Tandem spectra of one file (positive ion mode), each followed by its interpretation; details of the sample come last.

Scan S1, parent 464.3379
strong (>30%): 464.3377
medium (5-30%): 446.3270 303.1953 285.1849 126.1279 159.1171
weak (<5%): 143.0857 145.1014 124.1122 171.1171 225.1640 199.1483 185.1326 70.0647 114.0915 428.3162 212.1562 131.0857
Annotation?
Ion formula probably C27H46NO5+. Estimated probability 0.77. RT = 8.4 min.
Fragment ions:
  464.3377 C27H46NO5+ (precursor)
  446.3270 C27H44NO4+ (H2O lost)
  428.3162 C27H42NO3+ (2 H2O lost)
  303.1953 C19H27O3+
  225.1640 C17H21+
  212.1562 C16H20+•
  199.1483 C15H19+
  185.1326 C14H17+
  171.1171 C13H15+
  159.1171 C12H15+
  145.1014 C11H13+
  143.0857 C11H11+
  131.0857 C10H11+
  126.1279 C8H16N+
  124.1122 C8H14N+
  114.0915 C6H12NO+
  70.0647 C4H8N+

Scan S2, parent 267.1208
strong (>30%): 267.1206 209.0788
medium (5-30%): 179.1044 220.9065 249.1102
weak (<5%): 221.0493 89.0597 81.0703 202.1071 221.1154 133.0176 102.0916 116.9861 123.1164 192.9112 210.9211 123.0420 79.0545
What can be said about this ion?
Ion C12H20NaO5+, likely [M+Na]+ of C12H20O5; structure open. Estimated probability 0.93. RT = 8.2 min.
Fragment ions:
  267.1206 C12H20NaO5+ (precursor)
  249.1102 C12H18NaO4+ (H2O lost)
  221.1154 C11H18NaO3+ (CH2O2 lost)
  209.0788 C9H14NaO4+ (C3H6O lost)
  179.1044 C9H16NaO2+ (C3H4O3 lost)
  123.1164 C9H15+
  123.0420 C5H8NaO2+
  89.0597 C4H9O2+
  81.0703 C6H9+
  79.0545 C6H7+

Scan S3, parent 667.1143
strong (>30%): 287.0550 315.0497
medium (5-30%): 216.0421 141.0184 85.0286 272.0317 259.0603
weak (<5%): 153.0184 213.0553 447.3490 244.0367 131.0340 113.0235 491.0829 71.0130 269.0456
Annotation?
The ion is C28H27O19+. Estimated probability 0.99. RT = 10.3 min.
Fragment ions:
  315.0497 C16H11O7+
  287.0550 C15H11O6+
  259.0603 C14H11O5+
  216.0421 C12H8O4+•
  141.0184 C6H5O4+
  85.0286 C4H5O2+

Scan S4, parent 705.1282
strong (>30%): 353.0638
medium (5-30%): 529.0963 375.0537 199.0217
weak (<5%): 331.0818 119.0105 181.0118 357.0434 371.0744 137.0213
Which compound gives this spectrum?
The ion is C29H30NaO19+. Likely class: Flavonoids. Estimated probability 0.98. RT = 10.7 min.
Fragment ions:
  529.0963 C23H22NaO13+
  375.0537 C12H16NaO12+
  353.0638 C17H14NaO7+
  199.0217 C6H8NaO6+

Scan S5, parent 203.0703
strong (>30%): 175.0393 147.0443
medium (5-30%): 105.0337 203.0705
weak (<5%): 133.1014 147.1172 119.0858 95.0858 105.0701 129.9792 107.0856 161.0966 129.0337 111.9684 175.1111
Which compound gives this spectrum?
The ion is C12H11O3+. Estimated probability 1.00. RT = 10.2 min.
Fragment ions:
  203.0705 C12H11O3+ (precursor)
  175.0393 C10H7O3+ (C2H4 lost)
  147.0443 C9H7O2+ (C3H4O lost)
  105.0337 C7H5O+ (C5H6O2 lost)

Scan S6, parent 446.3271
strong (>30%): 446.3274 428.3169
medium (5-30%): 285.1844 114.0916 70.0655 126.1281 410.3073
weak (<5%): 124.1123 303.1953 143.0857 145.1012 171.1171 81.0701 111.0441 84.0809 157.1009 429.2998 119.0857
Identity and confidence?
The ion is C27H44NO4+. Estimated probability 1.00. RT = 8.6 min.
Fragment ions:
  446.3274 C27H44NO4+ (precursor)
  429.2998 C27H41O4+ (NH3 lost)
  428.3169 C27H42NO3+ (H2O lost)
  410.3073 C27H40NO2+ (2 H2O lost)
  303.1953 C19H27O3+
  285.1844 C19H25O2+
  171.1171 C13H15+
  157.1009 C12H13+
  145.1012 C11H13+
  143.0857 C11H11+
  126.1281 C8H16N+
  124.1123 C8H14N+
  114.0916 C6H12NO+
  111.0441 C6H7O2+
  84.0809 C5H10N+
  81.0701 C6H9+
  70.0655 C4H8N+

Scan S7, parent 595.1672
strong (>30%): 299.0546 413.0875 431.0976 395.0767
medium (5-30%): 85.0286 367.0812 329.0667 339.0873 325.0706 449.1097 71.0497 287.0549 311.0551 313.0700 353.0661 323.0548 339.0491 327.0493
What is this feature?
The ion is C27H31O15+. Estimated probability 1.00. RT = 8.8 min.
Fragment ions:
  449.1097 C21H21O11+
  431.0976 C21H19O10+
  413.0875 C21H17O9+
  367.0812 C20H15O7+
  353.0661 C19H13O7+
  339.0873 C19H15O6+
  339.0491 C18H11O7+
  329.0667 C17H13O7+
  327.0493 C17H11O7+
  325.0706 C18H13O6+
  323.0548 C18H11O6+
  313.0700 C17H13O6+
  311.0551 C17H11O6+
  299.0546 C16H11O6+
  287.0549 C15H11O6+
  85.0286 C4H5O2+
  71.0497 C4H7O+

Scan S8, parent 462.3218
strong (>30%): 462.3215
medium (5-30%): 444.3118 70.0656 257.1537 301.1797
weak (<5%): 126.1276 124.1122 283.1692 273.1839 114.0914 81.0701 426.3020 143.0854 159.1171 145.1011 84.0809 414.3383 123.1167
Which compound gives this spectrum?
The ion is C27H44NO5+. Estimated probability 1.00. RT = 8.5 min.
Fragment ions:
  462.3215 C27H44NO5+ (precursor)
  444.3118 C27H42NO4+ (H2O lost)
  426.3020 C27H40NO3+ (2 H2O lost)
  301.1797 C19H25O3+
  273.1839 C18H25O2+
  257.1537 C17H21O2+
  159.1171 C12H15+
  145.1011 C11H13+
  143.0854 C11H11+
  126.1276 C8H16N+
  124.1122 C8H14N+
  123.1167 C9H15+
  114.0914 C6H12NO+
  84.0809 C5H10N+
  81.0701 C6H9+
  70.0656 C4H8N+

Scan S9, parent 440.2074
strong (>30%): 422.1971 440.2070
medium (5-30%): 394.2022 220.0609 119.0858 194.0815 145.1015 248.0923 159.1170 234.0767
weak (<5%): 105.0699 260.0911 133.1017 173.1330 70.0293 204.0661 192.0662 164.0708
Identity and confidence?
The ion is C25H30NO6+. Estimated probability 0.97. RT = 10.9 min.
Fragment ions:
  440.2070 C25H30NO6+ (precursor)
  422.1971 C25H28NO5+ (H2O lost)
  394.2022 C24H28NO4+ (CH2O2 lost)
  248.0923 C13H14NO4+
  234.0767 C12H12NO4+
  220.0609 C11H10NO4+
  194.0815 C10H12NO3+
  159.1170 C12H15+
  145.1015 C11H13+
  119.0858 C9H11+
  105.0699 C8H9+

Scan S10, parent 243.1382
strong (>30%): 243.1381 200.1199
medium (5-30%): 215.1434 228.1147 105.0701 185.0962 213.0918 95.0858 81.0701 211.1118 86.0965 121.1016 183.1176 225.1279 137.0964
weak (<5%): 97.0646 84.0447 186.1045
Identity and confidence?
The ion is best explained as C16H19O2+. RT = 8.8 min.
Fragment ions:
  243.1381 C16H19O2+ (precursor)
  228.1147 C15H16O2+•
  225.1279 C16H17O+ (H2O lost)
  215.1434 C15H19O+ (CO lost)
  213.0918 C14H13O2+ (C2H6 lost)
  211.1118 C15H15O+ (CH4O lost)
  200.1199 C14H16O+•
  186.1045 C13H14O+•
  185.0962 C13H13O+ (C3H6O lost)
  183.1176 C14H15+ (C2H4O2 lost)
  137.0964 C9H13O+
  121.1016 C9H13+
  105.0701 C8H9+
  97.0646 C6H9O+
  95.0858 C7H11+
  81.0701 C6H9+

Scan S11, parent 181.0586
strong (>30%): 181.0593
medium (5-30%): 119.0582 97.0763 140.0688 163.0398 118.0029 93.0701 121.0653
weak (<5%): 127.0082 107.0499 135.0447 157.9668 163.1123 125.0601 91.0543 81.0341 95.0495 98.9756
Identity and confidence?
The ion is C6H10N2NaO3+. Another ion of the same compound would help confirm this. Estimated probability 0.96. RT = 1.1 min.
Fragment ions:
  181.0593 C6H10N2NaO3+ (precursor)
  119.0582 C5H8N2Na+ (CH2O3 lost)
  97.0763 C5H9N2+ (CHNaO3 lost)
  95.0495 C6H7O+ (H3N2NaO2 lost)
  81.0341 C5H5O+

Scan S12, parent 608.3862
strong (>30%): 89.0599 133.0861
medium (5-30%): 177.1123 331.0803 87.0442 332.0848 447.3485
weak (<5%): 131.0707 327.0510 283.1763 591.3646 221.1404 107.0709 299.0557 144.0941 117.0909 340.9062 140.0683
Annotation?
C26H54O14, [M+NH4]+: HO-PEG13-OH or an isomer (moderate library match). C(COCCOCCOCCOCCOCCOCCOCCOCCO)OCCOCCOCCOCCO. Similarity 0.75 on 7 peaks. RT = 8.4 min.
Fragment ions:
  177.1123 C8H17O4+
  133.0861 C6H13O3+
  117.0909 C6H13O2+
  89.0599 C4H9O2+
  87.0442 C4H7O2+

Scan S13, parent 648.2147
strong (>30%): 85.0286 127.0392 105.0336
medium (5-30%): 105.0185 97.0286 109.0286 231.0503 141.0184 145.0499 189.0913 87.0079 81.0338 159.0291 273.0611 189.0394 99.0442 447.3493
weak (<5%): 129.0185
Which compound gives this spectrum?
Ion C27H38NO17+, likely [M+NH4]+ of C27H34O17; structure open. Estimated probability 0.94. RT = 9.3 min.
Fragment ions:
  273.0611 C11H13O8+
  231.0503 C9H11O7+
  189.0913 C12H13O2+
  189.0394 C7H9O6+
  159.0291 C6H7O5+
  145.0499 C6H9O4+
  141.0184 C6H5O4+
  129.0185 C5H5O4+
  127.0392 C6H7O3+
  109.0286 C6H5O2+
  105.0336 C7H5O+
  105.0185 C3H5O4+
  99.0442 C5H7O2+
  97.0286 C5H5O2+
  87.0079 C3H3O3+
  85.0286 C4H5O2+
  81.0338 C5H5O+

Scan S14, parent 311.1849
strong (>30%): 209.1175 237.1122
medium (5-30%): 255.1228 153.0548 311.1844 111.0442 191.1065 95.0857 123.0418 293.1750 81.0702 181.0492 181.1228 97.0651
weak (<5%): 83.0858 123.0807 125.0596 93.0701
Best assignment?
Ion formula probably C17H27O5+. Estimated probability 0.89. RT = 11.0 min.
Fragment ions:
  311.1844 C17H27O5+ (precursor)
  293.1750 C17H25O4+ (H2O lost)
  255.1228 C13H19O5+ (C4H8 lost)
  237.1122 C13H17O4+ (C4H10O lost)
  209.1175 C12H17O3+
  191.1065 C12H15O2+
  181.1228 C11H17O2+
  181.0492 C9H9O4+
  153.0548 C8H9O3+
  125.0596 C7H9O2+
  123.0807 C8H11O+
  111.0442 C6H7O2+
  97.0651 C6H9O+
  95.0857 C7H11+
  93.0701 C7H9+
  83.0858 C6H11+
  81.0702 C6H9+

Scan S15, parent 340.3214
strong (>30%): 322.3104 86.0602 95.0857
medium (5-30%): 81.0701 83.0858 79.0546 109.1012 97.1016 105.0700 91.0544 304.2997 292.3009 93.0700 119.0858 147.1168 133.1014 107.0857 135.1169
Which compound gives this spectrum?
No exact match. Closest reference: SPB 17:1;O2 ([M+H]+ 286.2741), shifted by +54.0470 (+C4H6). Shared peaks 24, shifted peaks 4. So [M+H]+ of C21H41NO2. The scaffold is a hypothesis. RT = 10.6 min.
Fragment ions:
  322.3104 C21H40NO+ (H2O lost)
  304.2997 C21H38N+ (2 H2O lost)
  292.3009 C20H38N+ (CH4O2 lost)
  147.1168 C11H15+
  135.1169 C10H15+
  133.1014 C10H13+
  109.1012 C8H13+
  107.0857 C8H11+
  105.0700 C8H9+
  97.1016 C7H13+
  95.0857 C7H11+
  93.0700 C7H9+
  91.0544 C7H7+
  86.0602 C4H8NO+
  83.0858 C6H11+
  81.0701 C6H9+
  79.0546 C6H7+

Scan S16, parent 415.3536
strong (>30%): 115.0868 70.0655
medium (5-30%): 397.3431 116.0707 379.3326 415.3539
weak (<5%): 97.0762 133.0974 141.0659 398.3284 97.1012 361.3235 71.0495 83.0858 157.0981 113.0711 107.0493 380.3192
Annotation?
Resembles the [M+H]+ spectrum of 3-hydroxyhexadecanoyl ornithine (CCCCCCCCCCCCCC(O)CC(=O)NC(CCCN)C(=O)O, m/z 387.3217); the precursor differs by +C2H4. (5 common, 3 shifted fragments) Likely C23H46N2O4, observed as [M+H]+. The formula is firmer than the structure. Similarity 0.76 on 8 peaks. RT = 10.5 min.
Fragment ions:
  415.3539 C23H47N2O4+ (precursor)
  397.3431 C23H45N2O3+ (H2O lost)
  379.3326 C23H43N2O2+ (2 H2O lost)
  133.0974 C5H13N2O2+
  116.0707 C5H10NO2+
  115.0868 C5H11N2O+
  113.0711 C5H9N2O+
  97.1012 C7H13+
  83.0858 C6H11+
  70.0655 C4H8N+

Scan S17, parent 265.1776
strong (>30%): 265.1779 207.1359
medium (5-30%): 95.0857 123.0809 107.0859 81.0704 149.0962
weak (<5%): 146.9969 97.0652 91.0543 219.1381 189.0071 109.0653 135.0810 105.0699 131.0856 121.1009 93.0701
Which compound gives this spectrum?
The ion is C14H26NaO3+. Estimated probability 0.94. RT = 10.1 min.
Fragment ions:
  265.1779 C14H26NaO3+ (precursor)
  207.1359 C11H20NaO2+ (C3H6O lost)
  135.0810 C9H11O+
  131.0856 C10H11+
  123.0809 C8H11O+
  121.1009 C9H13+
  109.0653 C7H9O+
  107.0859 C8H11+
  105.0699 C8H9+
  97.0652 C6H9O+
  95.0857 C7H11+
  93.0701 C7H9+
  91.0543 C7H7+
  81.0704 C6H9+

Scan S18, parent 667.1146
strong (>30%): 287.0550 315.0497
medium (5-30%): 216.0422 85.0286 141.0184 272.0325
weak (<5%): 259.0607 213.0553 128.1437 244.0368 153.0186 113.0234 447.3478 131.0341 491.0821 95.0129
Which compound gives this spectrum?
The ion is C28H27O19+. Estimated probability 0.99. RT = 10.6 min.
Fragment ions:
  315.0497 C16H11O7+
  287.0550 C15H11O6+
  259.0607 C14H11O5+
  216.0422 C12H8O4+•
  213.0553 C13H9O3+
  141.0184 C6H5O4+
  85.0286 C4H5O2+

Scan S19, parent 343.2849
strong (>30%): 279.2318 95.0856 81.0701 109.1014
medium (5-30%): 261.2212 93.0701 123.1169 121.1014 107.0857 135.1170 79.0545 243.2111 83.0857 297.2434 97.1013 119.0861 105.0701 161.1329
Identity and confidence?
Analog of FA 18:2 ethyl ester; mass difference +34.0055, +H2O2. (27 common, 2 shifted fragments) That gives C20H38O4 ([M+H]+). Suggests two hydroxyls across a double bond. The formula is firmer than the structure. RT = 11.1 min.
Fragment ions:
  297.2434 C18H33O3+ (C2H6O lost)
  279.2318 C18H31O2+ (C2H8O2 lost)
  161.1329 C12H17+
  135.1170 C10H15+
  123.1169 C9H15+
  121.1014 C9H13+
  119.0861 C9H11+
  109.1014 C8H13+
  107.0857 C8H11+
  105.0701 C8H9+
  97.1013 C7H13+
  95.0856 C7H11+
  93.0701 C7H9+
  83.0857 C6H11+
  81.0701 C6H9+
  79.0545 C6H7+

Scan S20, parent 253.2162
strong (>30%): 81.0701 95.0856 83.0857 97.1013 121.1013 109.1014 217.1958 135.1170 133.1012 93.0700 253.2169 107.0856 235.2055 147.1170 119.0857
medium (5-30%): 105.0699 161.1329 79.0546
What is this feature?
The ion is C16H29O2+. Likely class: Fatty Acyls. Estimated probability 1.00. RT = 10.2 min.
Fragment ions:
  253.2169 C16H29O2+ (precursor)
  235.2055 C16H27O+ (H2O lost)
  217.1958 C16H25+ (2 H2O lost)
  135.1170 C10H15+
  133.1012 C10H13+
  121.1013 C9H13+
  119.0857 C9H11+
  109.1014 C8H13+
  107.0856 C8H11+
  105.0699 C8H9+
  97.1013 C7H13+
  95.0856 C7H11+
  93.0700 C7H9+
  83.0857 C6H11+
  81.0701 C6H9+
  79.0546 C6H7+

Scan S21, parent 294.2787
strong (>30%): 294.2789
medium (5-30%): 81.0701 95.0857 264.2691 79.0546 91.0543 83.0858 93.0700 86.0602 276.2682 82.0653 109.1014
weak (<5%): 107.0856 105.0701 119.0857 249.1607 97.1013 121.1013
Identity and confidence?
The ion is C19H36NO+. Estimated probability 0.94. RT = 10.1 min.
Fragment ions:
  294.2789 C19H36NO+ (precursor)
  276.2682 C19H34N+ (H2O lost)
  264.2691 C18H34N+ (CH2O lost)
  121.1013 C9H13+
  119.0857 C9H11+
  109.1014 C8H13+
  107.0856 C8H11+
  105.0701 C8H9+
  97.1013 C7H13+
  95.0857 C7H11+
  93.0700 C7H9+
  91.0543 C7H7+
  86.0602 C4H8NO+
  83.0858 C6H11+
  82.0653 C5H8N+
  81.0701 C6H9+
  79.0546 C6H7+

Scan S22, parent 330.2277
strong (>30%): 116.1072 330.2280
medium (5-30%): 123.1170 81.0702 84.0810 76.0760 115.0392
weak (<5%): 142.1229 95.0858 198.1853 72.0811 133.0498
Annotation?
Ion C17H32NO5+, likely [M+H]+ of C17H31NO5; structure open. Estimated probability 0.97. RT = 7.9 min.
Fragment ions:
  330.2280 C17H32NO5+ (precursor)
  142.1229 C8H16NO+
  123.1170 C9H15+
  116.1072 C6H14NO+
  115.0392 C5H7O3+
  84.0810 C5H10N+
  81.0702 C6H9+
  76.0760 C3H10NO+
Structure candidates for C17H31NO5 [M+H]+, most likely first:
  COCCN1C(C)(C)CC(OC(=O)CCCC(=O)O)CC1(C)C (in silico) 0.09
  COCCN1C(C)(C)CC(OC(=O)CCC(=O)OC)CC1(C)C (in silico) 0.06
  other 0.85

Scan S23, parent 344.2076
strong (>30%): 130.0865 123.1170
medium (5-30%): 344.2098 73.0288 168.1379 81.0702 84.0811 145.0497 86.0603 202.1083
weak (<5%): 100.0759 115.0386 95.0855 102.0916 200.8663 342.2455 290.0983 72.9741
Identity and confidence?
The ion is C17H30NO6+. Estimated probability 0.97. RT = 7.8 min.
Fragment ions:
  344.2098 C17H30NO6+ (precursor)
  202.1083 C9H16NO4+
  168.1379 C10H18NO+
  145.0497 C6H9O4+
  130.0865 C6H12NO2+
  123.1170 C9H15+
  86.0603 C4H8NO+
  84.0811 C5H10N+
  81.0702 C6H9+
  73.0288 C3H5O2+

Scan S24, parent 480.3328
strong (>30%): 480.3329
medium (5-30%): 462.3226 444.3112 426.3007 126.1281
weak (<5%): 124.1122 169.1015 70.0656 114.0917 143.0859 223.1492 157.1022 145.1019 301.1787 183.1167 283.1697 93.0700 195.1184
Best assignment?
Ion C27H46NO6+, likely [M+H]+ of C27H45NO6; structure open. Estimated probability 0.92. RT = 8.3 min.
Fragment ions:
  480.3329 C27H46NO6+ (precursor)
  462.3226 C27H44NO5+ (H2O lost)
  444.3112 C27H42NO4+ (2 H2O lost)
  426.3007 C27H40NO3+ (3 H2O lost)
  223.1492 C17H19+
  183.1167 C14H15+
  169.1015 C13H13+
  157.1022 C12H13+
  145.1019 C11H13+
  143.0859 C11H11+
  126.1281 C8H16N+
  124.1122 C8H14N+
  114.0917 C6H12NO+
  70.0656 C4H8N+

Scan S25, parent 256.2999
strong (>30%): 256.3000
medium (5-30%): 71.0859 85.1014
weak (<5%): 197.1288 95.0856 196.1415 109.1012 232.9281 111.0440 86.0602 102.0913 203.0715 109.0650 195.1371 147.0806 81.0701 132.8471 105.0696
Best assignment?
The ion is C17H38N+. Estimated probability 1.00. RT = 10.8 min.
Fragment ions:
  256.3000 C17H38N+ (precursor)
  85.1014 C6H13+
  71.0859 C5H11+

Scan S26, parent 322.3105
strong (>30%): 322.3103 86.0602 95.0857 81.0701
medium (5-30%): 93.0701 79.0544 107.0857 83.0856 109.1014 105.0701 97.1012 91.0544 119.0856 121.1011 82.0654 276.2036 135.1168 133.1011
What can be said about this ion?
The ion is C21H40NO+. Estimated probability 0.97. RT = 10.6 min.
Fragment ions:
  322.3103 C21H40NO+ (precursor)
  135.1168 C10H15+
  133.1011 C10H13+
  121.1011 C9H13+
  119.0856 C9H11+
  109.1014 C8H13+
  107.0857 C8H11+
  105.0701 C8H9+
  97.1012 C7H13+
  95.0857 C7H11+
  93.0701 C7H9+
  91.0544 C7H7+
  86.0602 C4H8NO+
  83.0856 C6H11+
  82.0654 C5H8N+
  81.0701 C6H9+
  79.0544 C6H7+

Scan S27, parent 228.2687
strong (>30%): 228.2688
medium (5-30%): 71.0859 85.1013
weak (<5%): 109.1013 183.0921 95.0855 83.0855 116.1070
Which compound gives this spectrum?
The ion is C15H34N+. Estimated probability 1.00. RT = 10.2 min.
Fragment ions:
  228.2688 C15H34N+ (precursor)
  85.1013 C6H13+
  71.0859 C5H11+

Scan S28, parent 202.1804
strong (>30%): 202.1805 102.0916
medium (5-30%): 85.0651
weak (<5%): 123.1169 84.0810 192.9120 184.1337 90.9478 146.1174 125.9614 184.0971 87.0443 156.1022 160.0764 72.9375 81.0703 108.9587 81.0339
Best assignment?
C11H23NO2, [M+H]+: 4-Hydroxy-1-(2-hydroxyethyl)-2,2,6,6-tetramethylpiperidine or an isomer (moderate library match). CC1(C)CC(O)CC(C)(C)N1CCO. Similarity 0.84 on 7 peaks. RT = 1.6 min.
Fragment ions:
  202.1805 C11H24NO2+ (precursor)
  146.1174 C7H16NO2+ (C4H8 lost)
  123.1169 C9H15+ (C2H9NO2 lost)
  102.0916 C5H12NO+
  85.0651 C5H9O+
  84.0810 C5H10N+
  81.0703 C6H9+

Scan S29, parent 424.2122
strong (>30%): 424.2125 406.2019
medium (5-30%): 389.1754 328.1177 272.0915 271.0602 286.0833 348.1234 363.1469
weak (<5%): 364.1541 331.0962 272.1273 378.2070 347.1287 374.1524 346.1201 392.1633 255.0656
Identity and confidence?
Ion formula probably C25H30NO5+. Estimated probability 0.50. RT = 11.2 min.
Fragment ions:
  424.2125 C25H30NO5+ (precursor)
  406.2019 C25H28NO4+ (H2O lost)
  389.1754 C25H25O4+ (H2O + NH3 lost)
  378.2070 C24H28NO3+ (CH2O2 lost)
  364.1541 C22H22NO4+ (C3H8O lost)
  347.1287 C22H19O4+ (C3H11NO lost)
  328.1177 C18H18NO5+ (C7H12 lost)
  272.1273 C16H18NO3+
  272.0915 C15H14NO4+
  271.0602 C15H11O5+

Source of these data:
Sample origin: Solanum lycopersicum
Acquired on: Q Exactive
Method: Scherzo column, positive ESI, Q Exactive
Material: Surface
Extract: moist swab (50% ethanol)
Study: Tomato Endophyte Positive Mode
Repository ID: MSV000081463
